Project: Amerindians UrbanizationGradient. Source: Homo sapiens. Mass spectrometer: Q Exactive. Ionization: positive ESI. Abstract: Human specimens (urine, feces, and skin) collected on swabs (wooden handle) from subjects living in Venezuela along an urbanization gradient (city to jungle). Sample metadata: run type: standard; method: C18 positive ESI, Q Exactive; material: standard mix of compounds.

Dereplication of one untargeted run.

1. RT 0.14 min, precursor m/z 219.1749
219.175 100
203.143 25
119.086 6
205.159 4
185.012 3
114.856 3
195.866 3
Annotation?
Ion formula C15H23O+; adduct and structure open. Estimated probability 1.00.
Candidates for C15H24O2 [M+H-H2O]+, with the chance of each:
  3,5-Di-tert-butyl-4-hydroxybenzyl alcohol, CC(C)(C)c1cc(CO)cc(C(C)(C)C)c1O: 30%
  2,6-di-tert-butyl-4-methoxyphenol, COc1cc(C(C)(C)C)c(O)c(C(C)(C)C)c1: 6%
  none of these: 64%
Assigned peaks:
  219.175: precursor
  205.159: C14H21O+ (CH2 lost)
  203.143: C14H19O+ (CH4 lost)
  119.086: C9H11+ (C6H12O lost)

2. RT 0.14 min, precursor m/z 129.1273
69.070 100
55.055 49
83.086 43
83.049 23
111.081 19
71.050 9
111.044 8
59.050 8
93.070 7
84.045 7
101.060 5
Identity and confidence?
Likely formula C8H16O ([M+H]+, ion C8H17O+). Estimated probability 0.95.
Candidates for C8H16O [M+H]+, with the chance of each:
  1-Octen-3-ol, C=CC(O)CCCCC: 11%
  3,4-dimethylhexanal, CCC(C)C(C)CC=O: 3%
  none of these: 86%
Assigned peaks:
  83.086: C6H11+ (C2H6O lost)
  71.050: C4H7O+ (C4H10 lost)
  69.070: C5H9+ (C3H8O lost)
  59.050: C3H7O+ (C5H10 lost)
  55.055: C4H7+ (C4H10O lost)

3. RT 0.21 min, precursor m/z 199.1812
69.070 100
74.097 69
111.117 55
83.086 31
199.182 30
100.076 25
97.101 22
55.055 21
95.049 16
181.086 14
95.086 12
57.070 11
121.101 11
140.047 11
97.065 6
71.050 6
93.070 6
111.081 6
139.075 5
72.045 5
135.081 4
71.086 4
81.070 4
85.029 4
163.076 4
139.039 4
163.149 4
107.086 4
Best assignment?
Likely formula C11H22N2O ([M+H]+, ion C11H23N2O+). Estimated probability 0.92.
Candidates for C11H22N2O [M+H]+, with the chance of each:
  3-cyclohexyl-1,1-diethylurea, CCN(CC)C(=O)NC1CCCCC1: 32%
  none of these: 68%
Assigned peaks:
  199.182: precursor
  121.101: C9H13+ (C2H10N2O lost)
  111.117: C8H15+ (C3H8N2O lost)
  111.081: C7H11O+ (C4H12N2 lost)
  107.086: C8H11+ (C3H12N2O lost)
  100.076: C5H10NO+ (C6H13N lost)
  97.101: C7H13+ (C4H10N2O lost)
  97.065: C6H9O+ (C5H14N2 lost)
  95.086: C7H11+ (C4H12N2O lost)
  95.049: C6H7O+ (C5H16N2 lost)
  93.070: C7H9+ (C4H14N2O lost)
  83.086: C6H11+ (C5H12N2O lost)
  81.070: C6H9+ (C5H14N2O lost)
  74.097: C4H12N+ (C7H11NO lost)
  72.045: C3H6NO+ (C8H17N lost)
  71.086: C5H11+ (C6H12N2O lost)
  71.050: C4H7O+ (C7H16N2 lost)
  69.070: C5H9+ (C6H14N2O lost)
  57.070: C4H9+ (C7H14N2O lost)
  55.055: C4H7+ (C7H16N2O lost)

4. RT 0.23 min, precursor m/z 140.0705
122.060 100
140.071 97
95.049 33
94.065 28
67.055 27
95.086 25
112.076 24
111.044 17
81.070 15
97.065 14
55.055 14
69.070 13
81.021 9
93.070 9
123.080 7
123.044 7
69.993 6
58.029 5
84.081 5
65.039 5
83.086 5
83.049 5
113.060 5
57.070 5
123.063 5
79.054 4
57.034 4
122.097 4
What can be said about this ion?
Ion formula C7H10NO2+; adduct and structure open. Estimated probability 0.98.
Assigned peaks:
  140.071: precursor
  123.044: C7H7O2+ (NH3 lost)
  122.060: C7H8NO+ (H2O lost)
  113.060: C6H9O2+ (HCN lost)
  112.076: C6H10NO+ (CO lost)
  111.044: C6H7O2+ (CH3N lost)
  97.065: C6H9O+ (HNCO lost)
  95.049: C6H7O+ (CH3NO lost)
  94.065: C6H8N+ (CH2O2 lost)
  84.081: C5H10N+ (C2O2 lost)
  83.049: C5H7O+ (C2H3NO lost)
  81.070: C6H9+ (CHNO2 lost)
  79.054: C6H7+ (CH3NO2 lost)
  69.993: C2NO2+ (C5H10 lost)
  69.070: C5H9+ (C2HNO2 lost)
  67.055: C5H7+ (C2H3NO2 lost)
  65.039: C5H5+ (C2H5NO2 lost)
  58.029: C2H4NO+ (C5H6O lost)
  57.070: C4H9+ (C3HNO2 lost)
  57.034: C3H5O+ (C4H5NO lost)
  55.055: C4H7+ (C3H3NO2 lost)

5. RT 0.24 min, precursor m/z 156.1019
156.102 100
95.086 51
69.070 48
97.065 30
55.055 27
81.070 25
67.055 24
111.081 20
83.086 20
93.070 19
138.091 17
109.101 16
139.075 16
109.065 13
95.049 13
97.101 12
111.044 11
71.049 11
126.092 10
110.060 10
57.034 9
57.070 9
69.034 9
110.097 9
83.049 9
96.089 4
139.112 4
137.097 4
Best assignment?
Ion formula C8H14NO2+; adduct and structure open. Estimated probability 0.99.
Assigned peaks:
  156.102: precursor
  139.075: C8H11O2+ (NH3 lost)
  138.091: C8H12NO+ (H2O lost)
  126.092: C7H12NO+ (CH2O lost)
  111.081: C7H11O+ (CH3NO lost)
  111.044: C6H7O2+ (C2H7N lost)
  110.097: C7H12N+ (CH2O2 lost)
  110.060: C6H8NO+ (C2H6O lost)
  109.065: C7H9O+ (CH5NO lost)
  97.101: C7H13+ (CHNO2 lost)
  97.065: C6H9O+ (C2H5NO lost)
  95.086: C7H11+ (CH3NO2 lost)
  95.049: C6H7O+ (C2H7NO lost)
  93.070: C7H9+ (CH5NO2 lost)
  83.086: C6H11+ (C2H3NO2 lost)
  83.049: C5H7O+ (C3H7NO lost)
  81.070: C6H9+ (C2H5NO2 lost)
  71.049: C4H7O+ (C4H7NO lost)
  69.070: C5H9+ (C3H5NO2 lost)
  69.034: C4H5O+ (C4H9NO lost)
  67.055: C5H7+ (C3H7NO2 lost)
  57.070: C4H9+ (C4H5NO2 lost)
  57.034: C3H5O+ (C5H9NO lost)
  55.055: C4H7+ (C4H7NO2 lost)

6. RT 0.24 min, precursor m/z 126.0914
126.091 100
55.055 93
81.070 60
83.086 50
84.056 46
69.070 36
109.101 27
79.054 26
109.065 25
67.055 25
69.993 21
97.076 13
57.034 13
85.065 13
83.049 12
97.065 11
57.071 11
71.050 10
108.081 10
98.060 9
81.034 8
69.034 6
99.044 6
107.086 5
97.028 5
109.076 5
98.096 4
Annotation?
Ion formula C7H12NO+; adduct and structure open. Estimated probability 1.00.
Assigned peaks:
  126.091: precursor
  109.065: C7H9O+ (NH3 lost)
  108.081: C7H10N+ (H2O lost)
  98.096: C6H12N+ (CO lost)
  98.060: C5H8NO+ (C2H4 lost)
  97.065: C6H9O+ (CH3N lost)
  85.065: C5H9O+ (C2H3N lost)
  83.086: C6H11+ (HNCO lost)
  83.049: C5H7O+ (C2H5N lost)
  81.070: C6H9+ (CH3NO lost)
  81.034: C5H5O+ (C2H7N lost)
  79.054: C6H7+ (CH5NO lost)
  71.050: C4H7O+ (C3H5N lost)
  69.070: C5H9+ (C2H3NO lost)
  69.034: C4H5O+ (C3H7N lost)
  67.055: C5H7+ (C2H5NO lost)
  57.071: C4H9+ (C3H3NO lost)
  57.034: C3H5O+ (C4H7N lost)
  55.055: C4H7+ (C3H5NO lost)

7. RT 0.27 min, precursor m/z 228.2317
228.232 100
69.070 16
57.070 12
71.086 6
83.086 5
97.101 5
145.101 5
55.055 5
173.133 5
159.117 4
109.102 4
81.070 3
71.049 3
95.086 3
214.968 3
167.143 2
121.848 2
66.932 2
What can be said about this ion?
Ion formula C14H30NO+; adduct and structure open. Estimated probability 0.95.
Assigned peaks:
  228.232: precursor
  109.102: C8H13+ (C6H17NO lost)
  97.101: C7H13+ (C7H17NO lost)
  95.086: C7H11+ (C7H19NO lost)
  83.086: C6H11+ (C8H19NO lost)
  81.070: C6H9+ (C8H21NO lost)
  71.086: C5H11+ (C9H19NO lost)
  71.049: C4H7O+ (C10H23N lost)
  69.070: C5H9+ (C9H21NO lost)
  57.070: C4H9+ (C10H21NO lost)
  55.055: C4H7+ (C10H23NO lost)

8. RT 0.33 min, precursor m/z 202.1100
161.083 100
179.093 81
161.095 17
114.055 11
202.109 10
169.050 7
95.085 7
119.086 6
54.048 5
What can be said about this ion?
Ion formula C10H12N5+; adduct and structure open. Estimated probability 0.99.
Assigned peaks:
  202.109: precursor
  161.095: C9H11N3+•
  161.083: C8H9N4+ (C2H3N lost)

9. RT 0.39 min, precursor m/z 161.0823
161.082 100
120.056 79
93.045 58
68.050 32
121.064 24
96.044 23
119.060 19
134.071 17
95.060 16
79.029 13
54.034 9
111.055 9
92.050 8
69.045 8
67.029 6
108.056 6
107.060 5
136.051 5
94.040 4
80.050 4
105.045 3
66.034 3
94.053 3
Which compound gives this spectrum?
Ion formula C8H9N4+; adduct and structure open. Estimated probability 1.00.
Assigned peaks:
  161.082: precursor
  134.071: C7H8N3+ (HCN lost)
  121.064: C6H7N3+•
  120.056: C6H6N3+ (C2H3N lost)
  119.060: C7H7N2+ (CH2N2 lost)
  108.056: C5H6N3+ (C3H3N lost)
  107.060: C6H7N2+ (C2H2N2 lost)
  105.045: C6H5N2+ (C2H4N2 lost)
  95.060: C5H7N2+ (C3H2N2 lost)
  94.040: C4H4N3+ (C4H5N lost)
  93.045: C5H5N2+ (C3H4N2 lost)
  92.050: C6H6N+ (C2H3N3 lost)
  80.050: C5H6N+ (C3H3N3 lost)
  79.029: C4H3N2+ (C4H6N2 lost)
  69.045: C3H5N2+ (C5H4N2 lost)
  68.050: C4H6N+ (C4H3N3 lost)
  67.029: C3H3N2+ (C5H6N2 lost)
  66.034: C4H4N+ (C4H5N3 lost)
  54.034: C3H4N+ (C5H5N3 lost)

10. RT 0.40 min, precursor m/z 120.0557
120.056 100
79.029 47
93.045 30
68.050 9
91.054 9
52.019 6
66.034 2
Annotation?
Ion formula C6H6N3+; adduct and structure open. Estimated probability 1.00.
Assigned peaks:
  120.056: precursor
  93.045: C5H5N2+ (HCN lost)
  79.029: C4H3N2+ (C2H3N lost)
  66.034: C4H4N+ (C2H2N2 lost)
  52.019: C3H2N+ (C3H4N2 lost)

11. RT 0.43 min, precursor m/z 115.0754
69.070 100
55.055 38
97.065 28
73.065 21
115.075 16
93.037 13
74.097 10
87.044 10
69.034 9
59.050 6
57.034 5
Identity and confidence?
Likely formula C6H10O2 ([M+H]+, ion C6H11O2+). Class: Lactones. Estimated probability 0.97.
Assigned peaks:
  115.075: precursor
  97.065: C6H9O+ (H2O lost)
  87.044: C4H7O2+ (C2H4 lost)
  73.065: C4H9O+ (C2H2O lost)
  69.070: C5H9+ (CH2O2 lost)
  69.034: C4H5O+ (C2H6O lost)
  59.050: C3H7O+ (C3H4O lost)
  57.034: C3H5O+ (C3H6O lost)
  55.055: C4H7+ (C2H4O2 lost)

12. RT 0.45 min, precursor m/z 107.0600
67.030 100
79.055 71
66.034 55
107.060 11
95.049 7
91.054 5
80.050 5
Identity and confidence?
Ion formula C6H7N2+; adduct and structure open. Estimated probability 1.00.
Assigned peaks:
  107.060: precursor
  80.050: C5H6N+ (HCN lost)
  67.030: C3H3N2+ (C3H4 lost)
  66.034: C4H4N+ (C2H3N lost)

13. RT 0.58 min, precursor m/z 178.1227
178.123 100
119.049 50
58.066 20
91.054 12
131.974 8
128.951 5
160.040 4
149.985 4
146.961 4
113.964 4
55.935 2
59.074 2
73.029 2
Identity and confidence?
Ion formula C11H16NO+; adduct and structure open. Estimated probability 0.99.
Candidates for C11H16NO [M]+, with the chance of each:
  (2-formylphenyl)methyl-trimethylazanium, C[N+](C)(C)Cc1ccccc1C=O: 30%
  (3-formylphenyl)methyl-trimethylazanium, C[N+](C)(C)Cc1cccc(C=O)c1: 27%
  trimethyl(phenacyl)azanium, C[N+](C)(C)CC(=O)c1ccccc1: 10%
  (4-formylphenyl)methyl-trimethylazanium, C[N+](C)(C)Cc1ccc(C=O)cc1: 8%
  none of these: 25%
Assigned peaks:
  178.123: precursor
  119.049: C8H7O+ (C3H9N lost)
  91.054: C7H7+ (C4H9NO lost)
  58.066: C3H8N+ (C8H8O lost)

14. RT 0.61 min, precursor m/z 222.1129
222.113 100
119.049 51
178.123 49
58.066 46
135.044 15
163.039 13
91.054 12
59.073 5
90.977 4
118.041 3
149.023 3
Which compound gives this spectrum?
Ion formula C12H16NO3+; adduct and structure open. Estimated probability 1.00.
Candidates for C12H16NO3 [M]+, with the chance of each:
  C[N+](C)(C)CC(=O)c1ccc(C(=O)O)cc1 (in silico): 9%
  C[N+](C)(C)C(C(=O)O)C(=O)c1ccccc1 (in silico): 7%
  none of these: 84%
Assigned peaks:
  222.113: precursor
  178.123: C11H16NO+ (CO2 lost)
  163.039: C9H7O3+ (C3H9N lost)
  149.023: C8H5O3+ (C4H11N lost)
  135.044: C8H7O2+ (C4H9NO lost)
  119.049: C8H7O+ (C4H9NO2 lost)
  91.054: C7H7+ (C5H9NO3 lost)
  58.066: C3H8N+ (C9H8O3 lost)

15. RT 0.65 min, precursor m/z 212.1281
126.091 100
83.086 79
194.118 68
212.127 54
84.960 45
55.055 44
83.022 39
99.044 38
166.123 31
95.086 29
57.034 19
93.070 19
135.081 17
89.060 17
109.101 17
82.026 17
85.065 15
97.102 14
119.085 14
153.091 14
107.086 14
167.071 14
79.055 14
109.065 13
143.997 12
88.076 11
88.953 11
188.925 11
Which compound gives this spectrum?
Ion formula C11H18NO3+; adduct and structure open. Estimated probability 0.99.
Assigned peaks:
  212.127: precursor
  194.118: C11H16NO2+ (H2O lost)
  167.071: C9H11O3+ (C2H7N lost)
  166.123: C10H16NO+ (CH2O2 lost)
  153.091: C9H13O2+ (C2H5NO lost)
  135.081: C9H11O+ (C2H7NO2 lost)
  126.091: C7H12NO+ (C4H6O2 lost)
  119.085: C9H11+ (C2H7NO3 lost)
  109.101: C8H13+ (C3H5NO3 lost)
  109.065: C7H9O+ (C4H9NO2 lost)
  107.086: C8H11+ (C3H7NO3 lost)
  99.044: C5H7O2+ (C6H11NO lost)
  97.102: C7H13+ (C4H5NO3 lost)
  95.086: C7H11+ (C4H7NO3 lost)
  93.070: C7H9+ (C4H9NO3 lost)
  88.076: C4H10NO+ (C7H8O2 lost)
  85.065: C5H9O+ (C6H9NO2 lost)
  83.086: C6H11+ (C5H7NO3 lost)
  79.055: C6H7+ (C5H11NO3 lost)
  57.034: C3H5O+ (C8H13NO2 lost)
  55.055: C4H7+ (C7H11NO3 lost)

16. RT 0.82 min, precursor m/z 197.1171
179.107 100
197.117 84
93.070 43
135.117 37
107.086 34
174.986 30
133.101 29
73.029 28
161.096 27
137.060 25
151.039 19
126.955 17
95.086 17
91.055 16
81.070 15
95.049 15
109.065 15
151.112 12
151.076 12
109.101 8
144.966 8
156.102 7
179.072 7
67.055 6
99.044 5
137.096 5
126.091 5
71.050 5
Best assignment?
[M+H]+ of C11H16O3. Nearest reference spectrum Loliolide, CC1(C)CC(O)CC2(C)OC(=O)C=C12; the fit is partial, so an isomer is as likely.
Assigned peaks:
  197.117: precursor
  179.107: C11H15O2+ (H2O lost)
  161.096: C11H13O+ (2 H2O lost)
  151.112: C10H15O+ (CH2O2 lost)
  151.076: C9H11O2+ (C2H6O lost)
  137.096: C9H13O+ (C2H4O2 lost)
  137.060: C8H9O2+ (C3H8O lost)
  135.117: C10H15+ (CH2O3 lost)
  133.101: C10H13+ (CH2O2 + H2O lost)
  109.101: C8H13+ (C3H4O3 lost)
  109.065: C7H9O+ (C4H8O2 lost)
  107.086: C8H11+ (C3H6O3 lost)
  99.044: C5H7O2+ (C6H10O lost)
  95.086: C7H11+ (C4H6O3 lost)
  95.049: C6H7O+ (C5H10O2 lost)
  93.070: C7H9+ (C4H8O3 lost)
  91.055: C7H7+ (C4H10O3 lost)
  81.070: C6H9+ (C5H8O3 lost)

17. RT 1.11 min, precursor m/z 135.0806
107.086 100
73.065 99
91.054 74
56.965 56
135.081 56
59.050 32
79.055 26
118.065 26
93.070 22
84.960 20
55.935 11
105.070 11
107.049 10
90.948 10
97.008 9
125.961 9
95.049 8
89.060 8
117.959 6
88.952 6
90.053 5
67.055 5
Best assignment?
Ion formula C9H11O+; adduct and structure open. Estimated probability 1.00.
Assigned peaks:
  135.081: precursor
  107.086: C8H11+ (CO lost)
  107.049: C7H7O+ (C2H4 lost)
  105.070: C8H9+ (CH2O lost)
  95.049: C6H7O+ (C3H4 lost)
  93.070: C7H9+ (C2H2O lost)
  91.054: C7H7+ (C2H4O lost)
  79.055: C6H7+ (C3H4O lost)
  67.055: C5H7+ (C4H4O lost)
  59.050: C3H7O+ (C6H4 lost)

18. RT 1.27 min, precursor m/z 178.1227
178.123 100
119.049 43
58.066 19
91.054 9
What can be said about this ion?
Ion formula C11H16NO+; adduct and structure open. Estimated probability 1.00.
Candidates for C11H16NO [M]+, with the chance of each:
  (3-formylphenyl)methyl-trimethylazanium, C[N+](C)(C)Cc1cccc(C=O)c1: 15%
  (2-formylphenyl)methyl-trimethylazanium, C[N+](C)(C)Cc1ccccc1C=O: 15%
  trimethyl(phenacyl)azanium, C[N+](C)(C)CC(=O)c1ccccc1: 15%
  (4-formylphenyl)methyl-trimethylazanium, C[N+](C)(C)Cc1ccc(C=O)cc1: 4%
  none of these: 51%
Assigned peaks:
  178.123: precursor
  119.049: C8H7O+ (C3H9N lost)
  91.054: C7H7+ (C4H9NO lost)
  58.066: C3H8N+ (C8H8O lost)

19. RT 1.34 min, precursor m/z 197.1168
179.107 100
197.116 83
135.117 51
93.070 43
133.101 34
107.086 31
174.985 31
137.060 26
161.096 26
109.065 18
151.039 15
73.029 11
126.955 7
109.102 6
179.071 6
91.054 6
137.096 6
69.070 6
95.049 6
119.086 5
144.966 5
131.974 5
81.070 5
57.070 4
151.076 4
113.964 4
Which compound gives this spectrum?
Ion formula probably C11H17O3+. Estimated probability 0.83.
Candidates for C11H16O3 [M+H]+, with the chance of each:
  Loliolide, CC1(C)CC(O)CC2(C)OC(=O)C=C12: 11%
  none of these: 89%
Assigned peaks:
  197.116: precursor
  179.107: C11H15O2+ (H2O lost)
  161.096: C11H13O+ (2 H2O lost)
  151.076: C9H11O2+ (C2H6O lost)
  137.096: C9H13O+ (C2H4O2 lost)
  137.060: C8H9O2+ (C3H8O lost)
  135.117: C10H15+ (CH2O3 lost)
  133.101: C10H13+ (CH2O2 + H2O lost)
  119.086: C9H11+ (C2H6O3 lost)
  109.102: C8H13+ (C3H4O3 lost)
  109.065: C7H9O+ (C4H8O2 lost)
  107.086: C8H11+ (C3H6O3 lost)
  95.049: C6H7O+ (C5H10O2 lost)
  93.070: C7H9+ (C4H8O3 lost)
  91.054: C7H7+ (C4H10O3 lost)
  81.070: C6H9+ (C5H8O3 lost)
  73.029: C3H5O2+ (C8H12O lost)
  69.070: C5H9+ (C6H8O3 lost)
  57.070: C4H9+ (C7H8O3 lost)

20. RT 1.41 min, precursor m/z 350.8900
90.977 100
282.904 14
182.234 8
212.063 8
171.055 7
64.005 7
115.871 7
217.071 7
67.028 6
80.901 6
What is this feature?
Not annotated.

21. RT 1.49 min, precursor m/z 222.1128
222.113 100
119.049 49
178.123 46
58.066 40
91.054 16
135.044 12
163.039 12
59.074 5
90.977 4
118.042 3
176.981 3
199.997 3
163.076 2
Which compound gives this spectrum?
Ion formula C12H16NO3+; adduct and structure open. Estimated probability 1.00.
Candidates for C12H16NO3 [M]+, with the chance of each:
  C[N+](C)(C)CC(=O)c1ccc(C(=O)O)cc1 (in silico): 9%
  C[N+](C)(C)C(C(=O)O)C(=O)c1ccccc1 (in silico): 7%
  none of these: 84%
Assigned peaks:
  222.113: precursor
  178.123: C11H16NO+ (CO2 lost)
  163.076: C10H11O2+ (C2H5NO lost)
  163.039: C9H7O3+ (C3H9N lost)
  135.044: C8H7O2+ (C4H9NO lost)
  119.049: C8H7O+ (C4H9NO2 lost)
  91.054: C7H7+ (C5H9NO3 lost)
  58.066: C3H8N+ (C9H8O3 lost)

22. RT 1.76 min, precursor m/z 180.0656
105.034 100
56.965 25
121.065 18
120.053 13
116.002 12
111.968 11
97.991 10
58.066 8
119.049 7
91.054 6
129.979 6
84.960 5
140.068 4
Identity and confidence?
Ion formula C9H10NO3+; adduct and structure open. Estimated probability 1.00.
Assigned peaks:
  121.065: C8H9O+ (CHNO2 lost)
  119.049: C8H7O+ (CH3NO2 lost)
  105.034: C7H5O+ (C2H5NO2 lost)
  91.054: C7H7+ (C2H3NO3 lost)
